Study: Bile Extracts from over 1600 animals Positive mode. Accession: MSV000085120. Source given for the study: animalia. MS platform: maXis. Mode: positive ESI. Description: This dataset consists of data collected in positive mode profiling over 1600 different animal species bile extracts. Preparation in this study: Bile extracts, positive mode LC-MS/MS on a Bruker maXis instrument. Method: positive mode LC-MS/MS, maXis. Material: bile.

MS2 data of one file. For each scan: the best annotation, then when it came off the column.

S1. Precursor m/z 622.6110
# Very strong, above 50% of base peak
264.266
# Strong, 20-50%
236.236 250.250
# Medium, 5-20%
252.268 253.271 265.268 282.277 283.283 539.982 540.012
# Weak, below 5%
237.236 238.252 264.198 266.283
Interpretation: Head-group and chain ions give ceramide: Cer 18:1;O2/22:0, C40H79NO3, [M+H]+. Elutes at 11.6 min.
Annotated peaks: 236.236 C16H30N+ | 250.250 C17H32N+ | 252.268 C17H34N+ | 264.266 C18H34N+ | 266.283 C18H36N+ | 282.277 C18H36NO+

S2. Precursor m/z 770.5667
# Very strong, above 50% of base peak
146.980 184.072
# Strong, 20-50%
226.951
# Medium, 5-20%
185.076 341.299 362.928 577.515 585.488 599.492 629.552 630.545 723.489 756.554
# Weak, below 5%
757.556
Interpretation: The ion is C43H81NO8P+. Class: Glycerophospholipids. Elutes at 12.2 min.
Annotated peaks: 184.072 C5H15NO4P+ | 577.515 C37H69O4+ | 585.488 C38H65O4+ | 629.552 C41H73O4+ | 630.545 C40H72NO4+ | 756.554 C42H79NO8P+ loss of CH2

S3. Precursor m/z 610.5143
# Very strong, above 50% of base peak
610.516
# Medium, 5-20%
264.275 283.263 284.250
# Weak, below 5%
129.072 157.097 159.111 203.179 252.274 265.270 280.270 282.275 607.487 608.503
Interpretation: [M+Na]+ of Cer 38:4;O2, C38H69NO3. This ion alone may not settle the call. Elutes at 9.2 min.
Annotated peaks: 203.179 C15H23+ | 282.275 C18H36NO+ | 283.263 C18H35O2+ | 610.516 precursor

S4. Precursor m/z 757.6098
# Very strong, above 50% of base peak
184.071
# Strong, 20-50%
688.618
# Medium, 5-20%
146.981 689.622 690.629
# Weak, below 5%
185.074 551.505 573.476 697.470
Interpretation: C43H86N2O6P+; most likely C43H85N2O6P as [M+H]+. No structure assigned. Class: Sphingolipids. Elutes at 12.1 min.
Annotated peaks: 184.071 C5H15NO4P+

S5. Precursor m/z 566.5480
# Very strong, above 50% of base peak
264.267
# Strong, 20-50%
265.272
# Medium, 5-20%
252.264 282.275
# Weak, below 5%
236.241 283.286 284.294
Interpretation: Fragments are those of a ceramide. Mass fits Cer 18:1;O2/18:0, C36H71NO3, as [M+H]+. Elutes at 10.0 min.
Annotated peaks: 264.267 C18H34N+ | 282.275 C18H36NO+

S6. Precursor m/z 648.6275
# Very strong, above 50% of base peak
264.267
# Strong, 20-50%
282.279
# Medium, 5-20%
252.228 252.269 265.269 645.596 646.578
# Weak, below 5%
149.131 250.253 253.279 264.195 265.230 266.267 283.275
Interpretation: [M+H]+ of Cer 18:1;O2/24:1, C42H81NO3 (rule-based lipid annotation). Elutes at 11.5 min.
Annotated peaks: 252.228 C16H30NO+ | 252.269 C17H34N+ | 264.267 C18H34N+ | 282.279 C18H36NO+

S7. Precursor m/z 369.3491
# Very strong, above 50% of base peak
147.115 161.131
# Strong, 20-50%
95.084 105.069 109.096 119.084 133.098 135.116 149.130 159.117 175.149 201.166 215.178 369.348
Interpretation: The ion is C27H45+. Class: Steroids and steroid derivatives. Elutes at 9.2 min.
Annotated peaks: 95.084 C7H11+ | 105.069 C8H9+ | 119.084 C9H11+ | 135.116 C10H15+ | 147.115 C11H15+ | 149.130 C11H17+ | 159.117 C12H15+ | 161.131 C12H17+ | 175.149 C13H19+ | 215.178 C16H23+ | 369.348 precursor

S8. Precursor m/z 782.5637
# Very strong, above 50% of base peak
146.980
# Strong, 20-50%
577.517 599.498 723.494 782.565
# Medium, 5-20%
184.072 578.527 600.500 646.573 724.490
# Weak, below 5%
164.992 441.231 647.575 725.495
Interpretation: The ion is C42H82NNaO8P+. Class: Glycerophospholipids. Elutes at 10.6 min.
Annotated peaks: 146.980 C2H5NaO4P+ | 723.494 C39H73NaO8P+ loss of C3H9N | 724.490 C38H72NNaO8P+ loss of C4H10 | 782.565 precursor

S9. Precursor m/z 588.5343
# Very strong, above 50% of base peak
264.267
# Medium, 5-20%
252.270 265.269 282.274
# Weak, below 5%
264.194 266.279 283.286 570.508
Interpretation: C38H70NO3+; most likely C38H69NO3 as [M+H]+. No structure assigned. Class: Sphingolipids. Elutes at 9.2 min.
Annotated peaks: 252.270 C17H34N+ | 264.194 C16H26NO2+ | 264.267 C18H34N+
